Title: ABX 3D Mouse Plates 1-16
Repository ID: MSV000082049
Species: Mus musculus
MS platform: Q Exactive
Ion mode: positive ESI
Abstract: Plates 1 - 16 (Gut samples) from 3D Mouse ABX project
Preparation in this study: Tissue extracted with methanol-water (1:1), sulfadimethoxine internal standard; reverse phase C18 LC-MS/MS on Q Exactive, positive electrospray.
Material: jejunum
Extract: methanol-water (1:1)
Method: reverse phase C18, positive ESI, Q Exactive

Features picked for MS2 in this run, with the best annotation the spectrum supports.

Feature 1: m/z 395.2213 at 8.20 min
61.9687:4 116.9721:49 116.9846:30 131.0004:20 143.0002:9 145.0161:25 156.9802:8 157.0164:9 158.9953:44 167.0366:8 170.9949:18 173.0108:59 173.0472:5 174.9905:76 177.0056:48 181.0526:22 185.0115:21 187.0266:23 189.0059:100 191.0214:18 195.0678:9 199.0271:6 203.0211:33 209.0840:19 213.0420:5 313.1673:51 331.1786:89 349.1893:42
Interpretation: Unknown.

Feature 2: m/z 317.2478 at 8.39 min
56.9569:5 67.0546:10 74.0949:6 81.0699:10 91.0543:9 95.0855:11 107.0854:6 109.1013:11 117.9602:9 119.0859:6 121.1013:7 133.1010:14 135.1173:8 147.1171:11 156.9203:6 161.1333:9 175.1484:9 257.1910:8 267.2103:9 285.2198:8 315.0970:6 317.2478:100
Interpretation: Composition C21H33O2+; not identified further. (p = 1.00).
Fragment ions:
  67.0546 C5H7+
  81.0699 C6H9+
  91.0543 C7H7+
  95.0855 C7H11+
  107.0854 C8H11+
  109.1013 C8H13+
  119.0859 C9H11+
  121.1013 C9H13+
  133.1010 C10H13+
  135.1173 C10H15+
  147.1171 C11H15+
  161.1333 C12H17+
  175.1484 C13H19+
  257.1910 C18H25O+
  267.2103 C20H27+
  317.2478 C21H33O2+ precursor

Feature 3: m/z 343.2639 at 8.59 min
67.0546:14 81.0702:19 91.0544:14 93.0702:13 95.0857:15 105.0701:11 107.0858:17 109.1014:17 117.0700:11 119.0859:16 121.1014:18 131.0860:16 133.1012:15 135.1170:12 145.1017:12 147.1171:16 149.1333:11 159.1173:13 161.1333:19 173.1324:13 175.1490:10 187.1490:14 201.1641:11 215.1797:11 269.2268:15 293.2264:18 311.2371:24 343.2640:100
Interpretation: Composition C23H35O2+; not identified further. (p = 1.00).
Fragment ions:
  67.0546 C5H7+
  81.0702 C6H9+
  91.0544 C7H7+
  93.0702 C7H9+
  95.0857 C7H11+
  105.0701 C8H9+
  107.0858 C8H11+
  109.1014 C8H13+
  117.0700 C9H9+
  119.0859 C9H11+
  121.1014 C9H13+
  131.0860 C10H11+
  133.1012 C10H13+
  135.1170 C10H15+
  145.1017 C11H13+
  147.1171 C11H15+
  149.1333 C11H17+
  159.1173 C12H15+
  161.1333 C12H17+
  173.1324 C13H17+
  175.1490 C13H19+
  187.1490 C14H19+
  201.1641 C15H21+
  215.1797 C16H23+
  269.2268 C20H29+
  293.2264 C22H29+
  311.2371 C22H31O+
  343.2640 C23H35O2+ precursor

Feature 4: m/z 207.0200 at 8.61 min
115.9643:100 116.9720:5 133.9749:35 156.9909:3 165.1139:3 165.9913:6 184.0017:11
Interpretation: Unassigned.

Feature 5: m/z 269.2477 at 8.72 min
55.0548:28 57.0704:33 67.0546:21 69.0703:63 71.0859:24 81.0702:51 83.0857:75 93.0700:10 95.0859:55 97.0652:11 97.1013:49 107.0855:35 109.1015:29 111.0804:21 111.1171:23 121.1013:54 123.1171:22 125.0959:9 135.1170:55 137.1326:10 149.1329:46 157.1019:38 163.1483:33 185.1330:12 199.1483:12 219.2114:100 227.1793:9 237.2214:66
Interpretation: Composition C17H33O2+; not identified further. Class: Fatty Acyls. (p = 1.00).
Possible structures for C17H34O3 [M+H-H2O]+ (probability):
  methyl 7-hydroxyhexadecanoate, CCCCCCCCCC(O)CCCCCC(=O)OC, p=0.07
  methyl 10-hydroxyhexadecanoate, CCCCCCC(O)CCCCCCCCC(=O)OC, p=0.07
  methyl 8-hydroxyhexadecanoate, CCCCCCCCC(O)CCCCCCC(=O)OC, p=0.06
  methyl 6-hydroxyhexadecanoate, CCCCCCCCCCC(O)CCCCC(=O)OC, p=0.05
  methyl 9-hydroxyhexadecanoate, CCCCCCCC(O)CCCCCCCC(=O)OC, p=0.03
  other, p=0.72
Fragment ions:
  55.0548 C4H7+
  57.0704 C4H9+
  67.0546 C5H7+
  69.0703 C5H9+
  71.0859 C5H11+
  81.0702 C6H9+
  83.0857 C6H11+
  93.0700 C7H9+
  95.0859 C7H11+
  97.0652 C6H9O+
  97.1013 C7H13+
  107.0855 C8H11+
  109.1015 C8H13+
  111.0804 C7H11O+
  111.1171 C8H15+
  121.1013 C9H13+
  123.1171 C9H15+
  125.0959 C8H13O+
  135.1170 C10H15+
  137.1326 C10H17+
  219.2114 C16H27+
  237.2214 C16H29O+

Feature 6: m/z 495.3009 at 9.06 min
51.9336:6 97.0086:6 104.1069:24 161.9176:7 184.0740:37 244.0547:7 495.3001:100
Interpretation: No annotation.

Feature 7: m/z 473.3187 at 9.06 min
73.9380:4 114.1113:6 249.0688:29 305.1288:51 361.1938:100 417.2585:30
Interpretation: C29H46O3P+; most likely C29H45O3P as [M+H]+. No structure assigned. Class: Benzene and substituted derivatives. (p = 0.92).
Possible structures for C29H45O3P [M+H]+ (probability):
  CC(C)(C)c1ccc(OP(C)(=O)Oc2ccc(C(C)(C)C)cc2C(C)(C)C)c(C(C)(C)C)c1, p=0.25
  bis(2,4-ditert-butylphenyl) methyl phosphite, COP(Oc1ccc(C(C)(C)C)cc1C(C)(C)C)Oc1ccc(C(C)(C)C)cc1C(C)(C)C, p=0.14
  Cc1cc(C(C)(C)C)c(OP(O)Oc2ccc(C(C)(C)C)cc2C(C)(C)C)c(C(C)(C)C)c1, p=0.11
  other, p=0.50
Fragment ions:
  249.0688 C13H14O3P+
  361.1938 C21H30O3P+

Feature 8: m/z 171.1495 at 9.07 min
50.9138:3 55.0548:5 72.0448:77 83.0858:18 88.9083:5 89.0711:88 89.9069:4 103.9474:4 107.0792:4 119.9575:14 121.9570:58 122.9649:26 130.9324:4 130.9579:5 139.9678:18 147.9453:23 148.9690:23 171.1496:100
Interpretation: C9H19N2O+; most likely C9H18N2O as [M+H]+. No structure assigned. (p = 0.98).
Possible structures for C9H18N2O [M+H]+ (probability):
  3-Cyclohexyl-1,1-dimethylurea, CN(C)C(=O)NC1CCCCC1, p=0.49
  other, p=0.51
Fragment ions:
  55.0548 C4H7+
  72.0448 C3H6NO+
  83.0858 C6H11+
  89.0711 C3H9N2O+
  171.1496 C9H19N2O+ precursor
